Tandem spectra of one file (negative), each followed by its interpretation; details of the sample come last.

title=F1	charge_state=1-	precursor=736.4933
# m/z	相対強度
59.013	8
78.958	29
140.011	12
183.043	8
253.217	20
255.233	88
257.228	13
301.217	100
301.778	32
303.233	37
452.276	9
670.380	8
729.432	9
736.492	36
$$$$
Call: [M-H]- of PE 16:0_20:5, C41H72NO8P (rule-based lipid annotation). Chain lengths come from the fragments; sn-positions and double-bond positions are open. It comes off at 5.0 min. Energy setting: 40.
Assigned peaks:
  m/z 140.011 C6H4O4-•
  m/z 183.043 C5H12O5P-
  m/z 253.217 C16H29O2-
  m/z 255.233 C16H31O2-
  m/z 257.228 C19H29-
  m/z 301.217 C20H29O2-
  m/z 303.233 C20H31O2-
  m/z 736.492 precursor

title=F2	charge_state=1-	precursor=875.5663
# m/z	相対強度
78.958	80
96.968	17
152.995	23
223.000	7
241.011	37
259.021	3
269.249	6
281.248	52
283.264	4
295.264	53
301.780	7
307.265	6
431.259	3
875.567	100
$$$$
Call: [M-H]- of PI 18:1_19:1, C46H85O13P (rule-based lipid annotation). It comes off at 5.1 min. Energy setting: 40.
Assigned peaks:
  m/z 152.995 C3H6O5P-
  m/z 241.011 C6H10O8P-
  m/z 281.248 C18H33O2-
  m/z 283.264 C18H35O2-
  m/z 295.264 C19H35O2-
  m/z 307.265 C20H35O2-
  m/z 431.259 C29H35O3-
  m/z 875.567 precursor

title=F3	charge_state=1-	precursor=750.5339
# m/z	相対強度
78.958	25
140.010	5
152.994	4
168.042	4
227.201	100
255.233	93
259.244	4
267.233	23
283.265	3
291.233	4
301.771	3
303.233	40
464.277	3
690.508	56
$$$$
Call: Likely formula C38H76NO8P ([M+HCOO]-, ion C39H77NO10P-). Likely class: Glycerophospholipids. It comes off at 5.2 min. Energy setting: 40.
Assigned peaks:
  m/z 227.201 C14H27O2-
  m/z 255.233 C16H31O2-
  m/z 267.233 C17H31O2-
  m/z 303.233 C20H31O2-
  m/z 690.508 C37H73NO8P- (C2H4O2 lost)

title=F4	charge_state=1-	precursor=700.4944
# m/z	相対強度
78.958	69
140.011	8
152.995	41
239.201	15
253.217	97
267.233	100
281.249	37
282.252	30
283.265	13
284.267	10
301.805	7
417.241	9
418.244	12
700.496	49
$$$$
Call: Level 3: PE 16:1_17:1 | C38H72NO8P | [M-H]-. It comes off at 5.2 min. Energy setting: 40.
Assigned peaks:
  m/z 140.011 C2H7NO4P-
  m/z 152.995 C3H6O5P-
  m/z 239.201 C15H27O2-
  m/z 253.217 C16H29O2-
  m/z 267.233 C17H31O2-
  m/z 281.249 C18H33O2-
  m/z 283.265 C18H35O2-
  m/z 417.241 C21H38O6P-
  m/z 700.496 precursor

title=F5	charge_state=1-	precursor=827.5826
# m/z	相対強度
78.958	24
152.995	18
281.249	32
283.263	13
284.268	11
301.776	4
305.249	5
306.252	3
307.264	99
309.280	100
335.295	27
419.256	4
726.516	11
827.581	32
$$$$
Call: Head-group and chain ions give phosphatidylglycerol (or its isomer BMP): PG 20:1_20:2, C46H85O10P, [M-H]-. Double-bond positions are not determined. It comes off at 5.2 min. Energy setting: 40.
Assigned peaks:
  m/z 152.995 C3H6O5P-
  m/z 281.249 C18H33O2-
  m/z 283.263 C18H35O2-
  m/z 305.249 C20H33O2-
  m/z 307.264 C20H35O2-
  m/z 309.280 C20H37O2-
  m/z 335.295 C22H39O2-
  m/z 419.256 C21H40O6P-
  m/z 827.581 precursor

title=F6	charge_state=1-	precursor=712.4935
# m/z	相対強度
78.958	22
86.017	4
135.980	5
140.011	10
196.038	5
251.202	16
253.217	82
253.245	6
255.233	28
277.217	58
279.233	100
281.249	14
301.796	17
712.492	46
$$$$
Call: Fragments are those of a phosphatidylethanolamine. Mass fits PE 34:3, C39H72NO8P, as [M-H]-. It comes off at 5.2 min. Energy setting: 40.
Assigned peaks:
  m/z 135.980 C2H3NO4P-
  m/z 140.011 C2H7NO4P-
  m/z 196.038 C5H11NO5P-
  m/z 251.202 C16H27O2-
  m/z 253.217 C16H29O2-
  m/z 255.233 C16H31O2-
  m/z 277.217 C18H29O2-
  m/z 279.233 C18H31O2-
  m/z 281.249 C18H33O2-
  m/z 712.492 precursor

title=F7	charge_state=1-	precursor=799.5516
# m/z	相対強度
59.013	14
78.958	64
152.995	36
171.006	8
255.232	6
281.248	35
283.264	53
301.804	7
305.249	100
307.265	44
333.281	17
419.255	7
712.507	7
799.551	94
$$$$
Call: phosphatidylglycerol (or its isomer BMP); PG 38:3; C44H81O10P; [M-H]-. It comes off at 5.2 min. Energy setting: 40.
Assigned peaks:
  m/z 152.995 C3H6O5P-
  m/z 171.006 C3H8O6P-
  m/z 281.248 C18H33O2-
  m/z 283.264 C18H35O2-
  m/z 305.249 C20H33O2-
  m/z 333.281 C22H37O2-
  m/z 799.551 precursor

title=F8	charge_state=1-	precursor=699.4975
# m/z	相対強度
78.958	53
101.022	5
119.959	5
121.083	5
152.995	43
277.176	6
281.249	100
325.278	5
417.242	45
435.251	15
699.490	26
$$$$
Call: Fragments are those of a phosphatidic acid. Mass fits PA 18:1_18:1, C39H73O8P, as [M-H]-. It comes off at 5.2 min. Energy setting: 40.
Assigned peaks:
  m/z 152.995 C3H6O5P-
  m/z 281.249 C18H33O2-
  m/z 417.242 C21H38O6P-
  m/z 435.251 C21H40O7P-
  m/z 699.490 precursor

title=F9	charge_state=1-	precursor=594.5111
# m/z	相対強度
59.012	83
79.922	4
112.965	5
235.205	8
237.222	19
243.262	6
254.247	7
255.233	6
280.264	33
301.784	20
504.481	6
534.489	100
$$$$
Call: Ion formula C36H68NO5-; adduct and structure open. It comes off at 5.3 min. Energy setting: 40.
Assigned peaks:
  m/z 237.222 C16H29O-
  m/z 255.233 C16H31O2-
  m/z 280.264 C18H34NO-
  m/z 534.489 C34H64NO3- (C2H4O2 lost)

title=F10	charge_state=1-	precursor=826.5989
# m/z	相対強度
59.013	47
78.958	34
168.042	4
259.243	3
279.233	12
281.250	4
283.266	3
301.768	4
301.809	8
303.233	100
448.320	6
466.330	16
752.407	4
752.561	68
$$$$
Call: Likely formula C44H82NO7P ([M+CH3COO]-, ion C46H85NO9P-). Likely class: Glycerophospholipids. It comes off at 5.7 min. Energy setting: 40.
Assigned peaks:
  m/z 279.233 C18H31O2-
  m/z 303.233 C20H31O2-
  m/z 466.330 C23H49NO6P-
  m/z 752.561 C43H79NO7P- (C3H6O2 lost)

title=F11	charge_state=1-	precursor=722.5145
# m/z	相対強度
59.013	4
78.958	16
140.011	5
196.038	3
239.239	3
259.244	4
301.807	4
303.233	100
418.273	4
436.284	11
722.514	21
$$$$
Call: Ion formula C41H73NO7P-; adduct and structure open. Likely class: Glycerophospholipids. It comes off at 5.7 min. Energy setting: 40.
Assigned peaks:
  m/z 59.013 C2H3O2-
  m/z 140.011 C2H7NO4P-
  m/z 303.233 C20H31O2-
  m/z 418.273 C21H41NO5P-
  m/z 722.514 precursor

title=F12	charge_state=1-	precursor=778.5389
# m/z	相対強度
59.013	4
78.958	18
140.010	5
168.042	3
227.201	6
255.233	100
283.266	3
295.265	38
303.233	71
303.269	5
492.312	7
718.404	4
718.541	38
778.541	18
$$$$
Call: Likely formula C44H78NO8P ([M-H]-, ion C44H77NO8P-). Likely class: Glycerophospholipids. It comes off at 5.8 min. Energy setting: 40.
Assigned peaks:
  m/z 227.201 C14H27O2-
  m/z 255.233 C16H31O2-
  m/z 295.265 C19H35O2-
  m/z 303.233 C20H31O2-
  m/z 303.269 C21H35O-
  m/z 778.541 precursor

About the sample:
Organism: Homo sapiens
Mass spectrometer: Thermo Q Exactive HF hybrid Orbitrap
Material: A549 cells
Strain: A549
Treatment: mock infection (DMEM only)
Time: 4 days
Project: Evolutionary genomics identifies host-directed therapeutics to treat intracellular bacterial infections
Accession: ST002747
